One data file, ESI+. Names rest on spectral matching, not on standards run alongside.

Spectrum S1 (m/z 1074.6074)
50-100%: 1074.6052 [C56H84N9O10S+ precursor]
15-50%: 588.3198 701.3978 961.5153 962.5196
0-15%: 123.0420 342.1755 402.2173 461.2502 489.2484 490.2524 560.3232 589.3234 620.3562 702.3960 849.4222 [C44H61N6O9S+] 879.4399 897.5272 898.5259 963.5174 1048.6235
Call: Likely formula C56H83N9O10S ([M+H]+, ion C56H84N9O10S+). Class: Carboxylic acids and derivatives. Confidence 0.92. It comes off at 6.0 min.
Structure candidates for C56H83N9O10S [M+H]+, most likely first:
- CCC(C)C1N=C(O)C(CC(C)C)N=C(O)C(CC[S+](C)[O-])N=C(O)C(C(C)CC)N=C(O)C(C(C)C)N=C(O)C(Cc2ccccc2)N=C(O)C(Cc2ccccc2)N=C(O)C2CCCN2C(=O)C2CCCN2C1=O: 0.49
- Cyclolinopeptide C, CCC(C)C1NC(=O)C(CC[S+](C)[O-])NC(=O)C(C(C)CC)NC(=O)C(C(C)C)NC(=O)C(Cc2ccccc2)NC(=O)C(Cc2ccccc2)NC(=O)C2CCCN2C(=O)C2CCCN2C(=O)C(C(C)CC)NC1=O: 0.18
- something else: 0.33

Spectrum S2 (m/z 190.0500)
50-100%: 162.0551 [C9H8NO2+ (CO lost)]
15-50%: 116.0497 [C8H6N+ (C2H2O3 lost)] 144.0445 [C9H6NO+ (CH2O2 lost)]
0-15%: 89.0389 [C7H5+] 117.0529 134.0606 [C8H8NO+ (C2O2 lost)] 145.0478 163.0583 190.0500 [C10H8NO3+ precursor]
Call: Level 2: Kynurenic acid | C10H7NO3 | [M+H]+ | O=C(O)c1cc(=O)c2ccccc2[nH]1 The spectrum does not separate it from 1-oxo-1,2-dihydroisoquinoline-3-carboxylic acid (O=C(O)c1cc2ccccc2c(=O)[nH]1). It comes off at 1.5 min.

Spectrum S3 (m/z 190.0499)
50-100%: 116.0493 [C8H6N+ (C2H2O3 lost)] 144.0444 [C9H6NO+ (CH2O2 lost)] 162.0556 [C9H8NO2+ (CO lost)]
0-15%: 89.0383 [C7H5+] 104.0304 117.0519 132.0878 137.9836 145.0480 155.0606 163.0588
Call: C10H7NO3, seen as [M+H]+. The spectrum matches Kynurenic acid, O=C(O)c1cc(=O)c2ccccc2[nH]1 (MSI level 2). It comes off at 3.4 min.

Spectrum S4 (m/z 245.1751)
50-100%: 107.0856 [C8H11+] 163.1482 [C12H19+ (CH6O4 lost)]
15-50%: 93.0707 [C7H9+] 95.0856 [C7H11+] 109.1004 [C8H13+] 121.1016 [C9H13+]
0-15%: 67.0554 79.0542 [C6H7+] 81.0695 [C6H9+] 83.0489 83.0874 91.0546 [C7H7+] 97.0646 [C6H9O+] 105.0698 [C8H9+] 108.0889 111.0818 121.0665 123.0820 124.1175 125.0581 125.0956 [C8H13O+] 131.0857 [C10H11+] 133.0702 133.0975 135.0803 135.1170 [C10H15+] 139.0765 139.1070 145.1001 149.0990 153.0903 163.1097 164.1530 167.1035 191.1439 [C13H19O+ (3 H2O lost)] 209.1556
Call: Composition C13H25O4+; not identified further. Class: Prenol lipids. Confidence 1.00. It comes off at 3.4 min.

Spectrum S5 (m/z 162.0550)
50-100%: 162.0549 [C9H8NO2+ precursor]
15-50%: 89.0389 [C7H5+ (C2H3NO2 lost)] 116.0499 [C8H6N+ (CH2O2 lost)] 144.0454 [C9H6NO+ (H2O lost)]
0-15%: 117.0543 120.0460 134.0601 [C8H8NO+ (CO lost)] 145.0498 149.0479
Call: Composition C9H8NO2+; not identified further. Possibly formed in the source. Confidence 1.00. It comes off at 1.5 min.

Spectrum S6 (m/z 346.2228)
50-100%: 142.0862 [C7H12NO2+] 160.0971 [C7H14NO3+] 328.2124 [C17H30NO5+ (H2O lost)]
15-50%: 101.0603 [C5H9O2+] 172.0957 265.0879 284.1854 [C15H26NO4+ (C2H6O2 lost)]
0-15%: 81.0712 83.0486 [C5H7O+] 93.0682 95.0859 [C7H11+] 98.0607 [C5H8NO+] 107.0854 [C8H11+] 109.1023 110.0709 112.0742 119.0854 [C9H11+] 123.0435 [C7H7O2+] 148.0758 [C9H10NO+] 149.0958 [C10H13O+] 156.1012 [C8H14NO2+] 161.1003 184.1313 193.1198 195.1396 210.1498 [C12H20NO2+] 223.0739 228.1597 [C12H22NO3+] 247.1444 266.0884 310.2012 [C17H28NO4+ (2 H2O lost)] 311.0883 329.2155 344.1864 344.2459 346.2208 [C17H32NO6+ precursor]
Call: Tentative composition C17H32NO6+. Confidence 0.70. It comes off at 3.2 min.

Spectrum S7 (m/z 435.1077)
50-100%: 323.0555 [C18H11O6+] 417.0970 [C24H17O7+ (H2O lost)]
15-50%: 107.0493 [C7H7O+] 311.0561 [C17H11O6+] 399.0872 [C24H15O6+ (2 H2O lost)] 402.0737 [C23H14O7+•] 418.1002 435.1080 [C24H19O8+ precursor]
0-15%: 108.0519 121.0641 153.0187 251.0728 265.0851 297.0411 [C16H9O6+] 298.0473 299.0541 305.0815 312.0592 324.0605 325.0610 329.0843 333.0756 347.0912 356.0690 357.0715 371.0912 [C23H15O5+ (CH2O2 + H2O lost)] 372.0959 375.0868 381.0760 384.0619 385.0684 400.0890 401.0675 [C23H13O7+ (CH6O lost)] 403.0772 419.1039 433.1708
Call: Composition C24H19O8+; not identified further. Confidence 0.99. It comes off at 4.0 min.

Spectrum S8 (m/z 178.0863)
50-100%: 132.0814 [C9H10N+ (CH2O2 lost)]
15-50%: 117.0574 [C8H7N+•] 130.0651 [C9H8N+ (CH4O2 lost)]
0-15%: 105.0698 [C8H9+ (C2H3NO2 lost)] 115.0534 [C9H7+ (CH5NO2 lost)] 118.0676 133.0864
Call: Likely formula C10H11NO2 ([M+H]+, ion C10H12NO2+). Confidence 0.99. It comes off at 3.0 min.
Structure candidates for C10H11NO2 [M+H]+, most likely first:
- 1,2,3,4-tetrahydroquinoline-2-carboxylic acid, O=C(O)C1CCc2ccccc2N1: 0.44
- 1,2,3,4-tetrahydroquinolin-2-yl formate, O=COC1CCc2ccccc2N1: 0.04
- something else: 0.52

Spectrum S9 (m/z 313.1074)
50-100%: 225.0913 [C15H13O2+ (C3H4O3 lost)] 249.0912 [C17H13O2+ (CH2O2 + H2O lost)] 267.1015 [C17H15O3+ (CH2O2 lost)]
15-50%: 173.0600 [C11H9O2+] 207.0809 [C15H11O+] 221.0965 [C16H13O+ (C2H4O4 lost)] 277.0858 [C18H13O3+ (2 H2O lost)] 295.0963 [C18H15O4+ (H2O lost)]
0-15%: 107.0494 [C7H7O+] 119.0494 145.0650 [C10H9O+] 169.0651 178.0782 179.0860 [C14H11+] 182.0728 183.0806 193.1013 197.0966 [C14H13O+] 203.0862 [C16H11+] 208.0850 210.0674 [C14H10O2+•] 211.0737 222.1003 223.0759 224.0823 226.0947 231.0818 [C17H11O+ (CH6O4 lost)] 234.0679 235.0743 239.1074 [C16H15O2+ (C2H2O3 lost)] 250.0953 253.0859 [C16H13O3+ (C2H4O2 lost)] 268.1055 271.0971 [C16H15O4+ (C2H2O lost)] 278.0896 296.0999
Call: Composition C18H17O5+; not identified further. Confidence 1.00. It comes off at 3.7 min.

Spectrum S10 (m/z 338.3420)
50-100%: 83.0857 [C6H11+] 95.0861 [C7H11+] 97.0658 [C6H9O+] 97.1009 [C7H13+] 107.0860 [C8H11+] 111.0805 [C7H11O+] 114.0911 [C6H12NO+] 121.1015 [C9H13+] 135.1170 [C10H15+] 149.1318 [C11H17+] 338.3411 [C22H44NO+ precursor]
15-50%: 69.0706 [C5H9+] 71.0853 [C5H11+] 79.0554 81.0701 [C6H9+] 86.0597 [C4H8NO+] 93.0696 [C7H9+] 100.0759 [C5H10NO+] 109.1012 [C8H13+] 111.1181 123.1167 [C9H15+] 125.0961 [C8H13O+] 128.1066 [C7H14NO+] 139.1115 [C9H15O+] 142.1216 153.1275 [C10H17O+] 156.1365 163.1472 167.1426 [C11H19O+] 177.1627 191.1800 296.3309 [C20H42N+ (C2H2O lost)] 303.3041 [C22H39+ (H2O + NH3 lost)] 321.3149 [C22H41O+ (NH3 lost)]
0-15%: 91.0542 [C7H7+] 137.1313
Call: Composition C22H44NO+; not identified further. Class: Fatty Acyls. Confidence 1.00. It comes off at 9.1 min.

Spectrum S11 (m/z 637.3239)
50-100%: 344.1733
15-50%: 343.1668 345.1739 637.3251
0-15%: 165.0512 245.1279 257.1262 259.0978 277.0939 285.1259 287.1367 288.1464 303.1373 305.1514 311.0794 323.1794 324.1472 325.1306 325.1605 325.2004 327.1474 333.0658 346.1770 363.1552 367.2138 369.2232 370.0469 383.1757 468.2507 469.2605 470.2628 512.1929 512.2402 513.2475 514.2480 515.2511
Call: Unassigned. It comes off at 3.9 min.

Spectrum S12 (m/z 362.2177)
50-100%: 302.1980 [C15H28NO5+ (C2H4O2 lost)]
15-50%: 100.0764 [C5H10NO+] 112.0757 [C6H10NO+] 126.0913 [C7H12NO+] 140.0712 [C7H10NO2+] 152.0707 [C8H10NO2+] 163.1120 [C11H15O+] 184.1328 [C10H18NO2+] 188.0915 [C8H14NO4+] 238.1806 [C14H24NO2+] 266.1737 284.1847 [C15H26NO4+ (C2H6O3 lost)] 303.2014 308.1853 [C17H26NO4+ (3 H2O lost)] 326.1962 [C17H28NO5+ (2 H2O lost)] 344.2093 362.2189 [C17H32NO7+ precursor]
0-15%: 101.0600 [C5H9O2+] 109.0651 [C7H9O+] 121.1010 [C9H13+] 128.0708 [C6H10NO2+] 136.0770 149.0972 [C10H13O+] 166.1242 170.0797 173.0964 [C12H13O+] 182.1560 202.1432 [C10H20NO3+] 226.1466 231.0540 248.1633 280.1953 285.1873 290.1752 [C17H24NO3+ (H8O4 lost)] 300.2186 [C16H30NO4+ (CH2O3 lost)] 345.2155
Call: Likely formula C17H31NO7 ([M+H]+, ion C17H32NO7+). Confidence 0.97. It comes off at 3.1 min.

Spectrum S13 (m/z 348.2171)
50-100%: 230.1542 [C15H20NO+] 348.2165 [C20H30NO4+ precursor]
15-50%: 231.1566 248.1629
0-15%: 79.0538 [C6H7+] 81.0704 [C6H9+] 83.0501 [C5H7O+] 93.0706 [C7H9+] 95.0493 [C6H7O+] 101.0596 [C5H9O2+] 105.0712 107.0851 [C8H11+] 109.1034 117.0600 118.0668 119.0850 [C9H11+] 121.0999 123.0787 123.1146 125.0964 [C8H13O+] 131.0878 133.1023 [C10H13+] 135.1143 145.1016 [C11H13+] 147.1168 [C11H15+] 149.0963 [C10H13O+] 159.1172 [C12H15+] 163.1112 [C11H15O+] 166.0882 177.1307 178.0863 [C10H12NO2+] 202.1588 [C14H20N+] 237.1519 275.1983 276.2016 346.1976
Call: Composition C20H30NO4+; not identified further. Confidence 0.99. It comes off at 3.9 min.

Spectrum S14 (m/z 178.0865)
50-100%: 132.0812 [C9H10N+ (CH2O2 lost)]
15-50%: 117.0569 [C8H7N+•] 133.0829
0-15%: 91.0558 93.0590 104.0507 105.0727 106.0660 [C7H8N+ (C3H4O2 lost)] 115.0551 [C9H7+ (CH5NO2 lost)] 118.0615 130.0650 [C9H8N+ (CH4O2 lost)] 131.0726
Call: Likely formula C10H11NO2 ([M+H]+, ion C10H12NO2+). Confidence 0.99. It comes off at 2.9 min.
Structure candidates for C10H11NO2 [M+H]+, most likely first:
- 1,2,3,4-tetrahydroquinoline-2-carboxylic acid, O=C(O)C1CCc2ccccc2N1: 0.44
- 1,2,3,4-tetrahydroquinolin-2-yl formate, O=COC1CCc2ccccc2N1: 0.04
- something else: 0.52

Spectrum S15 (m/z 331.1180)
50-100%: 225.0917 [C15H13O2+] 249.0915 [C17H13O2+ (CH6O4 lost)] 267.1020 [C17H15O3+ (CH2O2 + H2O lost)]
15-50%: 207.0804 [C15H11O+] 221.0963 [C16H13O+] 268.1055 277.0863 [C18H13O3+ (3 H2O lost)] 295.0964 [C18H15O4+ (2 H2O lost)]
0-15%: 107.0494 [C7H7O+] 119.0503 131.0491 145.0650 [C10H9O+] 173.0600 [C11H9O2+] 179.0854 [C14H11+] 182.0733 183.0807 193.1014 197.0962 [C14H13O+] 203.0851 208.0840 210.0684 [C14H10O2+•] 211.0741 222.1000 223.0764 226.0950 230.1553 231.0822 234.0700 239.1072 [C16H15O2+ (C2H4O4 lost)] 250.0938 253.0859 [C16H13O3+ (C2H6O3 lost)] 269.1079 271.0965 [C16H15O4+ (C2H4O2 lost)] 278.0894 285.1129 296.1000
Call: Likely formula C18H18O6 ([M+H]+, ion C18H19O6+). Confidence 1.00. It comes off at 3.7 min.

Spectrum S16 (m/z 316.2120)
50-100%: 130.0864 [C6H12NO2+]
15-50%: 84.0810 [C5H10N+] 101.0603 [C5H9O2+] 112.0757 [C6H10NO+] 316.2110 [C16H30NO5+ precursor]
0-15%: 83.0507 91.0541 [C7H7+] 97.1003 99.0428 100.0760 [C5H10NO+] 105.0694 110.0697 111.0438 113.0788 123.0444 [C7H7O2+] 123.0833 124.0754 128.0706 [C6H10NO2+] 131.0891 135.1169 [C10H15+] 137.0215 149.0568 159.0891 161.0593 [C10H9O2+] 163.1114 [C11H15O+] 166.0881 175.0786 182.1525 210.1486 [C12H20NO2+] 212.1662 224.0980 268.1985 279.1743 298.2004 [C16H28NO4+ (H2O lost)] 314.1799 314.2127
Call: Tentative composition C16H30NO5+. Confidence 0.51. It comes off at 3.2 min.

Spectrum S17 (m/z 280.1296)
50-100%: 149.0718 [C8H9N2O+] 165.0662 [C8H9N2O2+]
15-50%: 119.0608 [C7H7N2+] 150.0551 [C8H8NO2+] 152.0698 [C8H10NO2+] 154.0860 [C8H12NO2+] 280.1305 [C13H18N3O4+ precursor]
0-15%: 83.0606 85.0766 94.0658 110.0605 120.0643 121.0776 122.0611 [C7H8NO+] 124.0757 [C7H10NO+] 125.0624 134.0616 135.0560 137.0725 138.0565 138.0768 140.0693 147.0537 148.0654 149.0294 150.0773 151.0595 155.0898 156.0818 166.0697 167.0809 [C8H11N2O2+] 168.0995 201.1059 234.1891 236.1379 262.1460
Call: Composition C13H18N3O4+; not identified further. Confidence 0.93. It comes off at 2.6 min.
Structure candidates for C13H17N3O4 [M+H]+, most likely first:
- Cc1ncc(CO)c(C=NN2CCCC2C(=O)O)c1O (in silico): 0.12
- something else: 0.88

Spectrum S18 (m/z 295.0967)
50-100%: 225.0915 [C15H13O2+ (C3H2O2 lost)] 249.0914 [C17H13O2+ (CH2O2 lost)] 267.1017 [C17H15O3+ (CO lost)]
15-50%: 173.0604 [C11H9O2+] 207.0806 [C15H11O+ (C3H4O3 lost)] 221.0964 [C16H13O+ (C2H2O3 lost)] 268.1050 277.0861 [C18H13O3+ (H2O lost)] 295.0969 [C18H15O4+ precursor]
0-15%: 107.0489 [C7H7O+] 119.0495 131.0495 145.0650 [C10H9O+] 169.0656 178.0779 179.0853 [C14H11+] 180.0902 182.0728 183.0800 193.1013 197.0966 [C14H13O+ (C4H2O3 lost)] 198.0993 203.0851 [C16H11+ (C2H4O4 lost)] 208.0847 210.0688 [C14H10O2+•] 211.0746 222.0996 223.0757 224.0823 226.0947 231.0815 [C17H11O+ (CH2O2 + H2O lost)] 235.0739 239.1077 [C16H15O2+ (C2O2 lost)] 250.0938 253.0858 [C16H13O3+ (C2H2O lost)] 278.0887
Call: Composition C18H15O4+; not identified further. Confidence 1.00. It comes off at 3.7 min.

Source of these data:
Organism: Ceratotherium simum simum
Mass spectrometer: maXis
Preparation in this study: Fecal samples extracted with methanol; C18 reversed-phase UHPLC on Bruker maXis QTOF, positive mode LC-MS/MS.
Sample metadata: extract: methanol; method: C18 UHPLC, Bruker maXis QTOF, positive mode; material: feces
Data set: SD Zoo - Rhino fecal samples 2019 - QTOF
